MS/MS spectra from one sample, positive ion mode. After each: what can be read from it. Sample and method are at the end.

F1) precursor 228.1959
strong (>30%): 81.071 [C6H9+ (C7H17NO2 lost)] 83.086 [C6H11+ (C7H15NO2 lost)] 95.086 [C7H11+ (C6H15NO2 lost)] 109.102 [C8H13+ (C5H13NO2 lost)] 175.148 [C13H19+ (2 H2O + NH3 lost)]
medium (5-30%): 93.070 [C7H9+ (C6H17NO2 lost)] 97.102 [C7H13+ (C6H13NO2 lost)] 111.081 [C7H11O+ (C6H15NO lost)] 119.086 [C9H11+ (C4H15NO2 lost)] 133.101 [C10H13+ (C3H13NO2 lost)] 147.117 [C11H15+ (C2H11NO2 lost)] 193.159 [C13H21O+ (H2O + NH3 lost)] 211.170 [C13H23O2+ (NH3 lost)] 228.196 [C13H26NO2+ precursor]
Annotation: The ion is C13H26NO2+. Class: Fatty Acyls. (p = 1.00). Retention time: 9.4 min.

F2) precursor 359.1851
strong (>30%): 299.164 [C19H23O3+ (C2H4O2 lost)] 359.184 [C21H27O5+ precursor]
medium (5-30%): 157.102 [C12H13+] 171.117 [C13H15+ (C8H12O5 lost)] 183.117 [C14H15+ (C7H12O5 lost)] 225.127 [C16H17O+ (C5H10O4 lost)] 239.144 [C17H19O+ (C4H8O4 lost)] 253.124 [C17H17O2+ (C4H10O3 lost)] 253.158 281.154 [C19H21O2+ (C2H6O3 lost)] 285.148 [C18H21O3+ (C3H6O2 lost)] 299.128 [C18H19O4+ (C3H8O lost)] 327.159 [C20H23O4+ (CH4O lost)] 341.176 [C21H25O4+ (H2O lost)]
Annotation: The ion is C21H27O5+. (p = 0.99). Retention time: 9.4 min.

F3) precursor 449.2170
strong (>30%): 285.149 [C18H21O3+ (C6H12O5 lost)] 417.191 [C23H29O7+ (CH4O lost)]
medium (5-30%): 107.086 [C8H11+] 157.101 [C12H13+] 161.096 [C11H13O+] 241.158 [C17H21O+] 313.145 [C19H21O4+ (C5H12O4 lost)] 331.154 353.176 [C22H25O4+ (C2H8O4 lost)] 381.170 [C23H25O5+ (CH8O3 lost)] 389.196 399.180 413.192 449.218 [C24H33O8+ precursor]
Annotation: Likely formula C24H32O8 ([M+H]+, ion C24H33O8+). (p = 0.91). Retention time: 9.4 min.

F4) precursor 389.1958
strong (>30%): 389.198 [C22H29O6+ precursor]
medium (5-30%): 105.070 [C8H9+] 157.101 [C12H13+] 223.148 [C17H19+ (C5H10O6 lost)] 251.143 [C18H19O+ (C4H10O5 lost)] 269.154 [C18H21O2+ (C4H8O4 lost)] 283.169 297.148 [C19H21O3+ (C3H8O3 lost)] 311.164 [C20H23O3+ (C2H6O3 lost)] 329.175 [C20H25O4+ (C2H4O2 lost)] 343.190 [C21H27O4+ (CH2O2 lost)] 357.169 371.182 371.223
Annotation: The ion is C22H29O6+. (p = 1.00). Retention time: 9.3 min.

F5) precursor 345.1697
strong (>30%): 285.149 [C18H21O3+ (C2H4O2 lost)] 299.164 [C19H23O3+ (CH2O2 lost)] 313.144 [C19H21O4+ (CH4O lost)] 345.169 [C20H25O5+ precursor]
medium (5-30%): 119.086 [C9H11+] 225.128 [C16H17O+ (C4H8O4 lost)] 239.144 [C17H19O+ (C3H6O4 lost)] 257.154 [C17H21O2+ (C3H4O3 lost)] 267.138 [C18H19O2+ (C2H6O3 lost)] 271.133 [C17H19O3+ (C3H6O2 lost)] 285.185 304.130 [C17H20O5+•] 327.159 [C20H23O4+ (H2O lost)] 327.196
Annotation: The ion is C20H25O5+. (p = 0.99). Retention time: 9.4 min.

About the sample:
Source given for the study: environmental samples
Acquired on: Q Exactive
Preparation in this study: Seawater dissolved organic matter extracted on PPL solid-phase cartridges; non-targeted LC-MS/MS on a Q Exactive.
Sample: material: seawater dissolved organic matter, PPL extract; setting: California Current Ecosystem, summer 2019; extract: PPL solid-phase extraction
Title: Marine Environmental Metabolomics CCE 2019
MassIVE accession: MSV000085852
